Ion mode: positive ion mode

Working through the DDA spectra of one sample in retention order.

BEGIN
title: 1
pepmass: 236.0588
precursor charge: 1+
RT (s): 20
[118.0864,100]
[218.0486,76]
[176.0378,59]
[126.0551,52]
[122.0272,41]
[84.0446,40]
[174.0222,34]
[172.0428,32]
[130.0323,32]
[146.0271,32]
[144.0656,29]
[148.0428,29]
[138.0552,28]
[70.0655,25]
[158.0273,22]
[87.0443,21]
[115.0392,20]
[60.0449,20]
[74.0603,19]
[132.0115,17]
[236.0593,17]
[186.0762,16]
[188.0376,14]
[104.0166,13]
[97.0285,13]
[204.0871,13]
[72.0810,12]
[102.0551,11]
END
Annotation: Composition C8H14NO5S+; not identified further. Estimated probability 0.99.
Annotated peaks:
60.0449: C2H6NO+
70.0655: C4H8N+
72.0810: C4H10N+
74.0603: C3H8NO+
84.0446: C4H6NO+
87.0443: C4H7O2+
97.0285: C5H5O2+
102.0551: C4H8NO2+
104.0166: C3H6NOS+
115.0392: C5H7O3+
118.0864: C5H12NO2+
122.0272: C3H8NO2S+
126.0551: C6H8NO2+
130.0323: C5H8NOS+
132.0115: C4H6NO2S+
138.0552: C7H8NO2+ (loss of CH6O3S)
144.0656: C6H10NO3+ (loss of C2H4O2S)
146.0271: C5H8NO2S+ (loss of C3H6O3)
148.0428: C5H10NO2S+ (loss of C3H4O3)
158.0273: C6H8NO2S+ (loss of C2H6O3)
172.0428: C7H10NO2S+ (loss of CH2O2 + H2O)
174.0222: C6H8NO3S+ (loss of C2H6O2)
176.0378: C6H10NO3S+ (loss of C2H4O2)
186.0762: C8H12NO4+ (loss of H2OS)
188.0376: C7H10NO3S+ (loss of CH4O2)
204.0871: C8H14NO5+ (loss of S)
218.0486: C8H12NO4S+ (loss of H2O)
236.0593: precursor

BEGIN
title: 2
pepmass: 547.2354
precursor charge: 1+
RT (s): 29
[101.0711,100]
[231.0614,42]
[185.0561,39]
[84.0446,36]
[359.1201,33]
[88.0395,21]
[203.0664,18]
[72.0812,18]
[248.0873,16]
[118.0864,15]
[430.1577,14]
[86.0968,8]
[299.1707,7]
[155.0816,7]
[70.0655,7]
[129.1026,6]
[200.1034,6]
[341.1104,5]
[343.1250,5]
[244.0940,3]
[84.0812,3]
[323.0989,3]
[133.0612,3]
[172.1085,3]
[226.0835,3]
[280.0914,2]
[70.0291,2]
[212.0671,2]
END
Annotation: Ion C21H35N6O11+, likely [M+H]+ of C21H34N6O11; structure open. Estimated probability 0.99.
Annotated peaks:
70.0655: C4H8N+
72.0812: C4H10N+
84.0446: C4H6NO+
86.0968: C5H12N+
88.0395: C3H6NO2+
101.0711: C4H9N2O+
118.0864: C5H12NO2+
129.1026: C6H13N2O+
155.0816: C7H11N2O2+
185.0561: C7H9N2O4+
200.1034: C8H14N3O3+
203.0664: C7H11N2O5+
231.0614: C8H11N2O6+
248.0873: C8H14N3O6+
341.1104: C13H17N4O7+
359.1201: C13H19N4O8+
430.1577: C16H24N5O9+
Structure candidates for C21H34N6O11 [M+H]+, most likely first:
CC(NC(=O)C(CCC(N)=O)NC(=O)C(CC(=O)O)NC(=O)C(N)CC(=O)O)C(=O)NC(C(=O)O)C(C)C (in silico): 17%
something else: 83%

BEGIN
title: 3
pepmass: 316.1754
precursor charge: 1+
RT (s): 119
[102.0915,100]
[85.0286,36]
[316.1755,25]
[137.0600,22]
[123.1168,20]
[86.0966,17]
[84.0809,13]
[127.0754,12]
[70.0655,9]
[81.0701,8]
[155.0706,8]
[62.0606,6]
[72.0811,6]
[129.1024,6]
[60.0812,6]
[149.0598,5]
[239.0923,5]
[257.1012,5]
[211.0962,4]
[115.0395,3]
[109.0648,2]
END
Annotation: Composition C15H26NO6+; not identified further. Estimated probability 0.99.
Annotated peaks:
60.0812: C3H10N+
62.0606: C2H8NO+
70.0655: C4H8N+
72.0811: C4H10N+
81.0701: C6H9+
84.0809: C5H10N+
85.0286: C4H5O2+
86.0966: C5H12N+
102.0915: C5H12NO+
123.1168: C9H15+
127.0754: C7H11O2+
137.0600: C8H9O2+
149.0598: C9H9O2+
155.0706: C8H11O3+
211.0962: C11H15O4+
239.0923: C12H15O5+ (loss of C3H11NO)
257.1012: C12H17O6+ (loss of C3H9N)
316.1755: precursor

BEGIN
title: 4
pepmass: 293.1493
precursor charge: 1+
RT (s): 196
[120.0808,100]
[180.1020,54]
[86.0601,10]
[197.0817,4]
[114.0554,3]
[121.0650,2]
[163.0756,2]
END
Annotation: Ion C15H21N2O4+, likely [M+H]+ of C15H20N2O4; structure open. Class: Carboxylic acids and derivatives. Estimated probability 0.97.
Annotated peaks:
86.0601: C4H8NO+
120.0808: C8H10N+
180.1020: C10H14NO2+
197.0817: C10H13O4+ (loss of C5H8N2)
Structure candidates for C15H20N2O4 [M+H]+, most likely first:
COC(=O)C(Cc1ccccc1)NC(=O)C(C)NC(C)=O (in silico): 23%
something else: 77%

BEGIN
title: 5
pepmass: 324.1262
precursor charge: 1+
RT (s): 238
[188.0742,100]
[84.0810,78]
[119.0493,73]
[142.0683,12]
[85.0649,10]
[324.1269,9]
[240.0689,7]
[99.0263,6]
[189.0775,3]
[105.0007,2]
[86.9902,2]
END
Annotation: Precursor ion composition C16H22NO4S+; no structure assigned.
Annotated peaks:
84.0810: C5H10N+
85.0649: C5H9O+
99.0263: C5H7S+
119.0493: C8H7O+
142.0683: C7H12NS+
188.0742: C8H14NO2S+
240.0689: C11H14NO3S+ (loss of C5H8O)
324.1269: precursor

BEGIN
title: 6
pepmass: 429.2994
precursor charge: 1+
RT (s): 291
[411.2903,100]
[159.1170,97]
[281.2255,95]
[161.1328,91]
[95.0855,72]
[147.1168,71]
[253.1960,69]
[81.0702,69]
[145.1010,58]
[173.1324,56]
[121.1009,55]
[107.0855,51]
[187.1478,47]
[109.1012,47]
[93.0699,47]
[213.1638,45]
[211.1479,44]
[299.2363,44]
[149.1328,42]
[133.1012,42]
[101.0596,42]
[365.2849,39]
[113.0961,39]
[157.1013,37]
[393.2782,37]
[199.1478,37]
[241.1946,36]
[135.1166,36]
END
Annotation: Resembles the [M+H]+ spectrum of 9-acetyl-17-hydroxy-10,14-dimethyl-20-oxahexacyclo[11.9.0.0<2,10>.0<4,9>.0<14, 19>.0<19,21>]docosane (CC(=O)C12CCCCC1CC1C3CC4OC45CC(O)CCC5(C)C3CCC12C, m/z 387.2894); the precursor differs by +C2H2O. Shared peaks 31, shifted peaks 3. Formula C27H40O4, [M+H]+. Treat the relationship as a lead only.
Annotated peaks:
81.0702: C6H9+
93.0699: C7H9+
95.0855: C7H11+
107.0855: C8H11+
109.1012: C8H13+
121.1009: C9H13+
133.1012: C10H13+
135.1166: C10H15+
145.1010: C11H13+
147.1168: C11H15+
149.1328: C11H17+
157.1013: C12H13+
159.1170: C12H15+
161.1328: C12H17+
173.1324: C13H17+
187.1478: C14H19+
199.1478: C15H19+
211.1479: C16H19+
213.1638: C16H21+
393.2782: C27H37O2+ (loss of 2 H2O)
411.2903: C27H39O3+ (loss of H2O)
